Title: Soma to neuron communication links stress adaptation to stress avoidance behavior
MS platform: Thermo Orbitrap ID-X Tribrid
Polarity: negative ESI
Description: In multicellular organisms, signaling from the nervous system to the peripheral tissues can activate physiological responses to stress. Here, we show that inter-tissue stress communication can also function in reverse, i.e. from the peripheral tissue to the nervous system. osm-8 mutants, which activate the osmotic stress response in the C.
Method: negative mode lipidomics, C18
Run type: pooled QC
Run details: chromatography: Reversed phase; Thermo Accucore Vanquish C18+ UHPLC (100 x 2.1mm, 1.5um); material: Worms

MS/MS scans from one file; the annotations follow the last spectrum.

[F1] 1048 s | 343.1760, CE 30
strong (>30%): 59.014 [C2H3O2-]
medium (5-30%): 71.887 76.901 115.899
[F2] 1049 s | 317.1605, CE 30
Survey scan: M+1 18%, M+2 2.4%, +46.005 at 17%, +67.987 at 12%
strong (>30%): 59.014 [C2H3O2-] 99.045 [C5H7O2-] 317.160 [C15H25O7- (precursor)]
medium (5-30%): 57.034 [C3H5O-] 73.029 [C3H5O2-] 87.009 [C3H3O3-] 95.050 [C6H7O-] 113.061 [C6H9O2-] 257.103 [C12H17O6-]
[F3] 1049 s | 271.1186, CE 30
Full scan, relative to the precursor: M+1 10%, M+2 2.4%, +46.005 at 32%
strong (>30%): 87.009 [C3H3O3-] 271.120 [C13H19O6- (precursor)]
medium (5-30%): 59.014 [C2H3O2-] 62.083 173.046 [C7H9O5-] 183.104 227.130 [C12H19O4-]
[F4] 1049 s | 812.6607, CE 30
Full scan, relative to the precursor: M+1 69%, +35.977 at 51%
strong (>30%): 89.024 [C3H5O3-] 101.024 [C4H5O3-] 119.035 [C4H7O4-] 632.599 [C41H78NO3-] 650.612 812.660 [C47H90NO9- (precursor)]
medium (5-30%): 107.882 113.025 [C5H5O3-] 143.035 [C6H7O4-] 166.174 179.056 [C6H11O6-] 266.251 281.249 [C18H33O2-] 408.386 [C26H50NO2-] 449.768 633.607 780.602 810.463
[F5] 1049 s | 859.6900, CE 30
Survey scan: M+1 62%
strong (>30%): 785.654 [C45H90N2O6P-]
medium (5-30%): 168.043 [C4H11NO4P-] 786.655
weak (<5%): 198.005 244.064 276.348 279.175 309.784 604.577
[F6] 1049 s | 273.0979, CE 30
strong (>30%): 59.014 [C2H3O2-] 87.009 [C3H3O3-] 213.078 [C10H13O5-] 273.099 [C12H17O7- (precursor)]
medium (5-30%): 56.036 167.802 200.866
[F7] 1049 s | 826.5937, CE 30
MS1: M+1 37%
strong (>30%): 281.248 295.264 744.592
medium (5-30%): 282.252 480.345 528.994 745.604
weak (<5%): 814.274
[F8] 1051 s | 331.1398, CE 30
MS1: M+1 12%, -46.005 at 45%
strong (>30%): 59.014 [C2H3O2-]
medium (5-30%): 82.906 88.070 271.119 [C13H19O6-]
[F9] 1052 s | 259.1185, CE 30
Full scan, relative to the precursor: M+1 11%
strong (>30%): 59.014 [C2H3O2-] 87.009 [C3H3O3-] 259.119 [C12H19O6- (precursor)]
medium (5-30%): 64.005 73.030 [C3H5O2-] 127.039 [C6H7O3-] 128.935 195.023
[F10] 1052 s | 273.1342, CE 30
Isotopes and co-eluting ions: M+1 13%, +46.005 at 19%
strong (>30%): 59.014 [C2H3O2-] 87.009 [C3H3O3-] 213.078 273.136 [C13H21O6- (precursor)]
medium (5-30%): 119.050 [C8H7O-]
[F11] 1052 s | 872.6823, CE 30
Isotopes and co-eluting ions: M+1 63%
strong (>30%): 101.024 [C4H5O3-] 119.034 [C4H7O4-] 268.082 [C12H14NO6-] 295.265 [C19H35O2-] 340.875 632.598 [C41H78NO3-] 637.804 650.612 812.663 [C47H90NO9-] 854.306
[F12] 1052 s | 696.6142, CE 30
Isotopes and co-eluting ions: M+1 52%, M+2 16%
strong (>30%): 636.594 [C40H78NO4-]
medium (5-30%): 394.370 [C25H48NO2-] 637.596
weak (<5%): 254.249 [C16H32NO-] 284.261 323.333 368.355 369.340 410.366 588.572 [C39H74NO2-] 618.585 [C40H76NO3-]

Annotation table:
F1 (343.1760): Composition C17H27O7-; not identified further. Estimated probability 0.94.
F2 (317.1605): Composition C15H25O7-; not identified further. Estimated probability 0.92.
F3 (271.1186): Composition C13H19O6-; not identified further.
F4 (812.6607): [M-H]- of HexCer 41:1;O3, C47H91NO9. Estimated probability 0.96.
F5 (859.6900): [M+CH3COO]- of SM 41:1;O2, C46H93N2O6P. Estimated probability 0.97.
F6 (273.0979): Composition C12H17O7-; not identified further.
F7 (826.5937): Unknown.
F8 (331.1398): Composition C15H23O8-; not identified further.
F9 (259.1185): Composition C12H19O6-; not identified further. Estimated probability 0.99.
F10 (273.1342): Composition C13H21O6-; not identified further.
F11 (872.6823): Composition C49H94NO11-; not identified further.
F12 (696.6142): Composition C42H82NO6-; not identified further. Estimated probability 1.00.
